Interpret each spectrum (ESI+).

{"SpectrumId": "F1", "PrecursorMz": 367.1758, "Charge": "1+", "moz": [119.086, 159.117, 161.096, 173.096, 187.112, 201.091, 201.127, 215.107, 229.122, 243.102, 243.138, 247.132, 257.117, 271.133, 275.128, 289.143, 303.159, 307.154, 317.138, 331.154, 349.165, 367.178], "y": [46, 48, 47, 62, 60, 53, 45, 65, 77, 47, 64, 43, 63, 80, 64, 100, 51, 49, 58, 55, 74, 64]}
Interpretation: Not annotated. Retention time: 410 s.

{"SpectrumId": "F2", "PrecursorMz": 353.1964, "Charge": "1+", "moz": [81.070, 83.086, 93.070, 95.049, 95.086, 97.065, 109.065, 111.081, 119.086, 121.065, 139.075, 145.101, 147.081, 157.086, 165.091, 171.102, 173.096, 187.112, 215.107, 261.111, 275.128, 303.159], "y": [5, 8, 19, 13, 13, 15, 9, 36, 7, 9, 100, 5, 6, 96, 13, 4, 4, 4, 5, 4, 4, 5], "ion": ["C6H9+", "C6H11+", "C7H9+", "C6H7O+", "C7H11+", "C6H9O+", "C7H9O+", "C7H11O+", "C9H11+", "C8H9O+", "C8H11O2+", "C11H13+", "C10H11O+", "C8H13O3+", "C10H13O2+", "C9H15O3+", "C12H13O+", "C13H15O+", "", "", "C16H19O4+", "C18H23O4+"]}
Interpretation: Composition C19H29O6+; not identified further. Confidence 1.00. Retention time: 418 s.

{"SpectrumId": "F3", "PrecursorMz": 351.1806, "Charge": "1+", "moz": [145.101, 157.101, 159.117, 171.117, 199.111, 213.091, 213.127, 227.107, 227.143, 231.102, 231.137, 245.116, 255.138, 259.133, 273.112, 273.149, 287.164, 301.143, 305.174, 315.158, 333.170, 351.181], "y": [54, 57, 52, 63, 55, 51, 51, 56, 50, 62, 56, 58, 53, 57, 62, 81, 81, 54, 57, 58, 100, 93], "ion": ["C11H13+", "C12H13+", "C12H15+", "C13H15+", "C14H15O+", "", "C15H17O+", "", "C16H19O+", "C14H15O3+", "C15H19O2+", "C15H17O3+", "C17H19O2+", "C16H19O3+", "C16H17O4+", "C17H21O3+", "C18H23O3+", "C18H21O4+", "C18H25O4+", "C19H23O4+", "C19H25O5+", "C19H27O6+ precursor"]}
Interpretation: Likely formula C19H26O6 ([M+H]+, ion C19H27O6+). Confidence 0.90. Retention time: 411 s.

{"SpectrumId": "F4", "PrecursorMz": 319.1543, "Charge": "1+", "moz": [95.049, 109.065, 119.086, 145.101, 147.080, 155.071, 157.101, 165.091, 171.117, 185.133, 199.112, 213.128, 227.107, 227.142, 241.122, 255.138, 259.133, 273.149, 283.133, 301.143, 301.180, 319.155], "y": [54, 31, 41, 23, 27, 41, 32, 58, 34, 23, 34, 33, 30, 24, 34, 27, 39, 32, 23, 60, 38, 100], "ion": ["C6H7O+", "C7H9O+", "C9H11+", "C11H13+", "C10H11O+", "C8H11O3+", "C12H13+", "C10H13O2+", "C13H15+", "C14H17+", "C14H15O+", "C15H17O+", "C15H15O2+", "C16H19O+", "C16H17O2+", "C17H19O2+", "C16H19O3+", "C17H21O3+", "C18H19O3+", "C18H21O4+", "", "C18H23O5+ precursor"]}
Interpretation: Composition C18H23O5+; not identified further. Confidence 1.00. Retention time: 426 s.

{"SpectrumId": "F5", "PrecursorMz": 440.2279, "Charge": "1+", "moz": [281.154, 285.148, 299.164, 327.159, 341.175, 345.133, 345.171, 355.155, 359.148, 359.186, 363.142, 373.125, 373.167, 377.156, 377.200, 387.181, 391.131, 391.182, 405.152, 405.192, 422.145, 423.155], "y": [31, 35, 38, 59, 37, 39, 56, 34, 33, 53, 31, 34, 40, 34, 37, 63, 36, 40, 62, 100, 51, 50], "ion": ["C19H21O2+", "", "C19H23O3+", "C20H23O4+", "C21H25O4+", "C19H21O6+", "C20H25O5+", "C21H23O5+", "C20H23O6+", "C21H27O5+", "", "", "", "", "", "C22H27O6+", "", "", "", "C22H29O7+", "", ""]}
Interpretation: Likely formula C22H30O8 ([M+NH4]+, ion C22H34NO8+). Confidence 0.98. Retention time: 414 s.

{"SpectrumId": "F6", "PrecursorMz": 219.1383, "Charge": "1+", "moz": [105.070, 117.070, 121.065, 131.086, 133.101, 135.044, 135.080, 145.065, 145.101, 149.060, 149.096, 159.081, 159.117, 163.075, 164.083, 173.096, 173.133, 177.091, 191.107, 201.091, 201.127, 219.138], "y": [2, 2, 5, 7, 2, 4, 3, 3, 5, 4, 6, 9, 5, 17, 23, 4, 3, 100, 10, 3, 2, 61], "ion": ["", "", "C8H9O+", "C10H11+", "", "C8H7O2+", "", "", "C11H13+", "C9H9O2+", "C10H13O+", "C11H11O+", "C12H15+", "C10H11O2+", "C10H12O2+•", "", "", "C11H13O2+", "C12H15O2+", "", "", "C14H19O2+ precursor"]}
Interpretation: Composition C14H19O2+; not identified further. Confidence 0.99. Retention time: 416 s.

{"SpectrumId": "F7", "PrecursorMz": 398.2176, "Charge": "1+", "moz": [243.102, 243.138, 257.153, 271.133, 285.148, 289.143, 303.122, 303.159, 317.175, 321.133, 321.170, 331.117, 331.154, 335.148, 335.185, 345.170, 349.128, 349.165, 363.143, 363.181, 381.154, 381.192], "y": [28, 28, 31, 28, 54, 31, 46, 50, 54, 31, 32, 29, 51, 33, 41, 60, 45, 41, 57, 100, 58, 52], "ion": ["", "", "C17H21O2+", "C17H19O3+", "C18H21O3+", "C17H21O4+", "C17H19O5+", "C18H23O4+", "C19H25O4+", "C17H21O6+", "C18H25O5+", "", "C19H23O5+", "C18H23O6+", "C19H27O5+", "C20H25O5+", "", "C19H25O6+", "", "C20H27O6+", "", "C20H29O7+"]}
Interpretation: Likely formula C20H28O7 ([M+NH4]+, ion C20H32NO7+). Confidence 0.98. Retention time: 421 s.

{"SpectrumId": "F8", "PrecursorMz": 493.2812, "Charge": "1+", "moz": [81.070, 83.086, 95.049, 100.112, 119.086, 121.065, 123.080, 130.029, 133.028, 145.065, 145.102, 149.023, 157.101, 159.055, 185.096, 229.135, 230.118, 248.128, 376.166, 394.176, 475.272, 493.282], "y": [4, 6, 4, 45, 4, 4, 4, 15, 8, 4, 3, 26, 3, 5, 4, 13, 14, 8, 9, 5, 46, 100], "ion": ["C6H9+", "C6H11+", "C6H7O+", "C6H14N+", "C9H11+", "C8H9O+", "C8H11O+", "", "C8H5O2+", "C10H9O+", "C11H13+", "C8H5O3+", "C12H13+", "C9H7N2O+", "C13H13O+", "", "C14H16NO2+", "C14H18NO3+", "C22H22N3O3+", "C22H24N3O4+", "C28H35N4O3+", "C28H37N4O4+ precursor"]}
Interpretation: Likely formula C28H36N4O4 ([M+H]+, ion C28H37N4O4+). Likely class: Benzene and substituted derivatives. Confidence 0.90. Retention time: 407 s.
Structure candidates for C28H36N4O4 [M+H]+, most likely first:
- O=C1NCCCCCCNC(=O)c2cccc(c2)C(=O)NCCCCCCNC(=O)c2cccc1c2: 0.30
- O=C1NCCCCCCNC(=O)c2ccc(cc2)C(=O)NCCCCCCNC(=O)c2ccc1cc2: 0.06
- none of these: 0.64

{"SpectrumId": "F9", "PrecursorMz": 295.1539, "Charge": "1+", "moz": [97.028, 111.044, 119.086, 121.101, 161.096, 161.133, 171.117, 173.096, 175.112, 189.128, 191.107, 203.107, 207.138, 213.127, 217.122, 231.138, 235.132, 249.148, 259.133, 263.127, 277.144, 295.153], "y": [35, 57, 32, 88, 29, 39, 28, 40, 58, 50, 54, 31, 35, 30, 63, 100, 37, 48, 69, 31, 95, 46], "ion": ["C5H5O2+", "C6H7O2+", "C9H11+", "C9H13+", "C11H13O+", "C12H17+", "C13H15+", "C12H13O+", "C12H15O+", "C13H17O+", "C12H15O2+", "C13H15O2+", "C13H19O2+", "C15H17O+", "C14H17O2+", "C15H19O2+", "C14H19O3+", "C15H21O3+", "C16H19O3+", "C15H19O4+", "C16H21O4+", "C16H23O5+ precursor"]}
Interpretation: Likely formula C16H22O5 ([M+H]+, ion C16H23O5+). Confidence 0.94. Retention time: 415 s.

{"SpectrumId": "F10", "PrecursorMz": 522.3430, "Charge": "1+", "moz": [79.054, 81.034, 81.070, 82.065, 91.054, 93.070, 95.049, 95.086, 105.070, 109.065, 110.097, 119.086, 133.065, 133.101, 150.128, 151.076, 161.097, 416.316, 434.327, 486.322, 504.333, 522.343], "y": [1, 2, 2, 2, 2, 4, 1, 2, 2, 2, 50, 1, 1, 1, 1, 1, 1, 7, 15, 4, 16, 100], "ion": ["", "", "C6H9+", "", "", "C7H9+", "", "", "", "", "C7H12N+", "", "", "", "", "", "", "C26H42NO3+", "C26H44NO4+", "C29H44NO5+", "C29H46NO6+", "C29H48NO7+ precursor"]}
Interpretation: Composition C29H48NO7+; not identified further. Confidence 0.99. Retention time: 417 s.

{"SpectrumId": "F11", "PrecursorMz": 322.2014, "Charge": "1+", "moz": [107.086, 109.065, 121.065, 124.076, 138.091, 164.107, 192.138, 208.133, 220.133, 238.144, 262.151, 276.164, 286.181, 287.128, 287.164, 290.104, 290.140, 304.159, 304.191, 305.138, 305.174, 322.201], "y": [3, 2, 13, 8, 4, 2, 3, 2, 6, 2, 3, 2, 4, 3, 5, 4, 4, 3, 25, 6, 4, 100], "ion": ["C8H11+", "C7H9O+", "C8H9O+", "C7H10NO+", "C8H12NO+", "C10H14NO+", "C12H18NO+", "C12H18NO2+", "C13H18NO2+", "C13H20NO3+", "", "", "C18H24NO2+", "", "C18H23O3+", "", "", "", "C18H26NO3+", "", "C18H25O4+", "C18H28NO4+ precursor"]}
Interpretation: Composition C18H28NO4+; not identified further. Confidence 1.00. Retention time: 423 s.

{"SpectrumId": "F12", "PrecursorMz": 321.1698, "Charge": "1+", "moz": [123.080, 137.096, 139.075, 159.081, 159.117, 161.096, 173.096, 173.133, 175.112, 197.133, 201.091, 201.127, 215.143, 229.086, 243.102, 243.138, 257.153, 261.149, 275.164, 285.148, 303.159, 321.170], "y": [89, 67, 24, 23, 27, 32, 31, 35, 23, 26, 32, 55, 31, 26, 24, 76, 37, 60, 27, 77, 83, 100], "ion": ["C8H11O+", "C9H13O+", "C8H11O2+", "C11H11O+", "C12H15+", "C11H13O+", "C12H13O+", "C13H17+", "C12H15O+", "C15H17+", "C13H13O2+", "C14H17O+", "C15H19O+", "", "C15H15O3+", "C16H19O2+", "C17H21O2+", "C16H21O3+", "C17H23O3+", "C18H21O3+", "C18H23O4+", "C18H25O5+ precursor"]}
Interpretation: Composition C18H25O5+; not identified further. Confidence 1.00. Retention time: 412 s.

{"SpectrumId": "F13", "PrecursorMz": 295.2168, "Charge": "1+", "moz": [91.054, 117.070, 133.101, 148.112, 161.096, 168.175, 175.076, 175.112, 189.091, 189.127, 202.147, 203.071, 203.107, 203.156, 217.087, 217.122, 231.138, 235.133, 249.149, 263.128, 277.143, 295.216], "y": [10, 10, 3, 17, 3, 7, 4, 4, 3, 3, 6, 3, 3, 3, 3, 5, 3, 4, 3, 3, 5, 100], "ion": ["C7H7+", "C9H9+", "C10H13+", "C10H14N+", "", "C11H22N+", "", "", "", "", "C13H18N2+•", "", "", "", "", "", "", "", "", "", "", "C20H27N2+ precursor"]}
Interpretation: Composition C20H27N2+; not identified further. Confidence 0.99. Retention time: 405 s.

{"SpectrumId": "F14", "PrecursorMz": 347.1859, "Charge": "1+", "moz": [149.096, 157.101, 159.081, 161.096, 173.096, 173.133, 185.132, 187.112, 199.112, 201.127, 227.107, 229.123, 241.122, 241.159, 269.153, 283.169, 287.128, 287.164, 301.180, 311.164, 329.175, 347.186], "y": [33, 37, 33, 39, 45, 62, 42, 36, 47, 99, 43, 78, 39, 56, 68, 52, 39, 61, 43, 57, 100, 90], "ion": ["C10H13O+", "C12H13+", "C11H11O+", "C11H13O+", "C12H13O+", "C13H17+", "C14H17+", "C13H15O+", "C14H15O+", "C14H17O+", "C15H15O2+", "C15H17O2+", "C16H17O2+", "C17H21O+", "C18H21O2+", "C19H23O2+", "C17H19O4+", "C18H23O3+", "C19H25O3+", "C20H23O3+", "C20H25O4+", "C20H27O5+ precursor"]}
Interpretation: Composition C20H27O5+; not identified further. Confidence 1.00. Retention time: 406 s.

{"SpectrumId": "F15", "PrecursorMz": 336.2171, "Charge": "1+", "moz": [96.081, 105.070, 107.086, 119.085, 124.112, 142.123, 149.096, 255.139, 262.217, 272.201, 273.148, 290.211, 300.196, 301.143, 304.118, 304.155, 308.221, 318.174, 318.206, 319.154, 319.191, 336.217], "y": [4, 14, 12, 8, 8, 15, 5, 5, 17, 24, 7, 100, 11, 11, 9, 5, 5, 7, 100, 17, 5, 90], "ion": ["C6H10N+", "C8H9+", "C8H11+", "C9H11+", "C8H14N+", "C8H16NO+", "C10H13O+", "", "C17H28NO+", "C18H26NO+", "C17H21O3+", "C18H28NO2+", "C19H26NO2+", "", "", "", "", "", "C19H28NO3+", "", "C19H27O4+", "C19H30NO4+ precursor"]}
Interpretation: Composition C19H30NO4+; not identified further. Confidence 1.00. Retention time: 408 s.

{"SpectrumId": "F16", "PrecursorMz": 341.1600, "Charge": "1+", "moz": [119.086, 157.101, 161.096, 173.096, 175.112, 185.096, 189.091, 203.107, 213.091, 217.086, 217.122, 221.116, 231.102, 245.117, 249.111, 259.096, 263.128, 277.107, 281.138, 291.123, 309.132, 323.149], "y": [44, 56, 50, 50, 43, 72, 75, 81, 72, 54, 54, 49, 100, 64, 88, 53, 98, 54, 43, 78, 83, 41], "ion": ["C9H11+", "C12H13+", "C11H13O+", "C12H13O+", "C12H15O+", "C13H13O+", "C12H13O2+", "C13H15O2+", "C14H13O2+", "", "C14H17O2+", "", "C14H15O3+", "C15H17O3+", "C14H17O4+", "C15H15O4+", "C15H19O4+", "C15H17O5+", "C15H21O5+", "C16H19O5+", "", "C17H23O6+"]}
Interpretation: Likely formula C17H24O7 ([M+H]+, ion C17H25O7+). Confidence 0.94. Retention time: 413 s.

{"SpectrumId": "F17", "PrecursorMz": 592.3854, "Charge": "1+", "moz": [83.049, 95.049, 95.086, 105.070, 107.086, 109.065, 109.101, 119.085, 121.101, 122.097, 131.086, 135.081, 137.060, 140.107, 149.096, 163.076, 173.095, 179.071, 197.097, 532.364, 574.372, 592.385], "y": [3, 3, 3, 3, 6, 7, 3, 3, 2, 7, 2, 3, 2, 72, 3, 3, 3, 2, 2, 3, 10, 100], "ion": ["C5H7O+", "C6H7O+", "", "C8H9+", "C8H11+", "C7H9O+", "", "", "", "C8H12N+", "", "C9H11O+", "", "C8H14NO+", "C10H13O+", "", "", "", "", "C31H50NO6+", "C33H52NO7+", "C33H54NO8+ precursor"]}
Interpretation: Precursor ion composition C33H54NO8+; no structure assigned. Retention time: 420 s.

{"SpectrumId": "F18", "PrecursorMz": 370.1862, "Charge": "1+", "moz": [229.122, 232.097, 236.129, 257.117, 264.123, 274.108, 275.128, 289.143, 293.138, 296.149, 303.122, 306.134, 307.154, 310.165, 317.138, 317.175, 321.133, 335.149, 335.186, 338.160, 353.159, 370.187], "y": [13, 29, 11, 13, 79, 20, 21, 15, 13, 23, 15, 38, 24, 15, 16, 15, 20, 36, 18, 100, 29, 12], "ion": ["C15H17O2+", "", "C13H18NO3+", "C16H17O3+", "C14H18NO4+", "C15H16NO4+", "C16H19O4+", "C17H21O4+", "C16H21O5+", "C15H22NO5+", "C17H19O5+", "C16H20NO5+", "C17H23O5+", "C16H24NO5+", "C18H21O5+", "", "C17H21O6+", "C18H23O6+", "", "C17H24NO6+", "C18H25O7+", "C18H28NO7+ precursor"]}
Interpretation: Composition C18H28NO7+; not identified further. Confidence 1.00. Retention time: 409 s.

{"SpectrumId": "F19", "PrecursorMz": 430.2074, "Charge": "1+", "moz": [163.076, 229.123, 243.102, 257.117, 275.127, 279.122, 285.111, 289.106, 289.143, 303.121, 317.137, 321.132, 335.148, 345.132, 349.164, 353.159, 363.143, 367.178, 377.157, 381.153, 392.280, 395.168], "y": [46, 48, 46, 57, 60, 47, 59, 48, 55, 70, 90, 70, 94, 60, 57, 51, 100, 57, 60, 94, 61, 98], "ion": ["C10H11O2+", "C15H17O2+", "", "", "", "C15H19O5+", "C17H17O4+", "", "C17H21O4+", "", "C18H21O5+", "C17H21O6+", "C18H23O6+", "C19H21O6+", "C19H25O6+", "C18H25O7+", "C19H23O7+", "", "", "C19H25O8+", "", ""]}
Interpretation: Composition C20H32NO9+; not identified further. Confidence 1.00. Retention time: 415 s.

{"SpectrumId": "F20", "PrecursorMz": 486.2343, "Charge": "1+", "moz": [95.049, 105.070, 119.086, 159.080, 163.075, 165.092, 257.118, 313.143, 315.097, 331.155, 341.138, 347.149, 355.154, 359.150, 373.165, 391.177, 401.158, 419.170, 433.181, 437.188, 447.346, 451.201], "y": [47, 48, 51, 51, 47, 45, 49, 46, 64, 54, 54, 56, 48, 65, 100, 70, 62, 84, 47, 52, 48, 97], "ion": ["C6H7O+", "C8H9+", "C9H11+", "C11H11O+", "C10H11O2+", "C10H13O2+", "C16H17O3+", "", "", "", "C20H21O5+", "", "C21H23O5+", "C20H23O6+", "C21H25O6+", "", "C22H25O7+", "C22H27O8+", "", "", "", ""]}
Interpretation: Likely formula C23H32O10 ([M+NH4]+, ion C23H36NO10+). Confidence 0.95. Retention time: 422 s.

{"SpectrumId": "F21", "PrecursorMz": 287.1642, "Charge": "1+", "moz": [83.049, 107.086, 135.081, 145.101, 149.096, 157.101, 161.096, 171.117, 177.091, 185.096, 195.101, 203.107, 205.086, 209.117, 217.159, 227.107, 227.144, 237.112, 245.154, 259.169, 269.156, 287.164], "y": [18, 8, 11, 8, 12, 8, 37, 8, 18, 8, 14, 20, 8, 11, 12, 9, 10, 12, 60, 11, 11, 100], "ion": ["C5H7O+", "C8H11+", "C9H11O+", "C11H13+", "C10H13O+", "C12H13+", "C11H13O+", "C13H15+", "C11H13O2+", "C13H13O+", "C11H15O3+", "C13H15O2+", "C12H13O3+", "C12H17O3+", "C15H21O+", "C15H15O2+", "", "", "C16H21O2+", "C17H23O2+", "", "C18H23O3+ precursor"]}
Interpretation: Composition C18H23O3+; not identified further. Confidence 0.99. Retention time: 420 s.

{"SpectrumId": "F22", "PrecursorMz": 271.1541, "Charge": "1+", "moz": [83.049, 109.065, 111.081, 119.086, 133.101, 137.060, 151.076, 151.112, 161.096, 165.091, 165.128, 169.086, 175.112, 179.071, 179.107, 189.091, 193.122, 203.107, 211.133, 221.117, 253.143, 271.153], "y": [16, 15, 37, 17, 19, 14, 14, 14, 22, 17, 22, 100, 19, 16, 30, 14, 44, 16, 24, 45, 34, 16], "ion": ["C5H7O+", "C7H9O+", "C7H11O+", "C9H11+", "C10H13+", "C8H9O2+", "C9H11O2+", "C10H15O+", "C11H13O+", "C10H13O2+", "C11H17O+", "C9H13O3+", "C12H15O+", "", "C11H15O2+", "C12H13O2+", "C12H17O2+", "C13H15O2+", "C12H19O3+", "C13H17O3+", "C14H21O4+", "C14H23O5+ precursor"]}
Interpretation: Composition C14H23O5+; not identified further. Confidence 1.00. Retention time: 414 s.

{"SpectrumId": "F23", "PrecursorMz": 189.1123, "Charge": "1+", "moz": [79.054, 81.034, 87.081, 97.065, 105.070, 111.080, 117.069, 119.086, 125.060, 129.071, 129.091, 133.101, 143.070, 145.101, 147.081, 147.117, 157.086, 161.060, 161.096, 161.133, 171.117, 175.097], "y": [9, 2, 5, 18, 3, 80, 2, 2, 11, 2, 21, 3, 100, 2, 3, 2, 10, 2, 4, 2, 3, 18], "ion": ["C6H7+", "", "C5H11O+", "C6H9O+", "", "C7H11O+", "", "", "C7H9O2+", "", "C7H13O2+", "", "C7H11O3+", "", "", "", "C8H13O3+", "", "", "", "", "C8H15O4+"]}
Interpretation: Likely formula C9H16O4 ([M+H]+, ion C9H17O4+). Confidence 0.98. Retention time: 424 s.

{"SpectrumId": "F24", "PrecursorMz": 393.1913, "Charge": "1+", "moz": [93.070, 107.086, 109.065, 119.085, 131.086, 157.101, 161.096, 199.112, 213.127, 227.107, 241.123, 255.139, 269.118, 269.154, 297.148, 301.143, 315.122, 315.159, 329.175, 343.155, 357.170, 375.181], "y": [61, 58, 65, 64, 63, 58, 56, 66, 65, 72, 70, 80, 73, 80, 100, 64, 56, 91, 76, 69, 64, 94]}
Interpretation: No confident match or formula. Retention time: 410 s.

{"SpectrumId": "F25", "PrecursorMz": 490.3168, "Charge": "1+", "moz": [81.034, 81.070, 82.065, 91.054, 93.070, 95.049, 95.086, 105.070, 107.086, 109.065, 110.097, 119.086, 123.081, 150.128, 151.076, 157.086, 161.096, 416.316, 454.295, 462.323, 472.306, 490.317], "y": [3, 4, 2, 3, 5, 2, 2, 2, 2, 3, 86, 2, 2, 2, 2, 2, 2, 10, 3, 3, 37, 100], "ion": ["", "C6H9+", "", "", "C7H9+", "", "", "", "", "", "C7H12N+", "", "", "", "", "", "", "C26H42NO3+", "", "", "C28H42NO5+", "C28H44NO6+ precursor"]}
Interpretation: Composition C28H44NO6+; not identified further. Confidence 1.00. Retention time: 423 s.

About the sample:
Source given for the study: environmental samples
Mass spectrometer: Q Exactive
This injection: extract: solid phase extraction (PPL), methanol; method: C18 reverse phase, Q Exactive, positive ESI; material: dissolved organic matter from seawater (PPL extract)
Dataset: Lab ETNP 2017 and 2018
Tags: DOM, marine metabolomes
MassIVE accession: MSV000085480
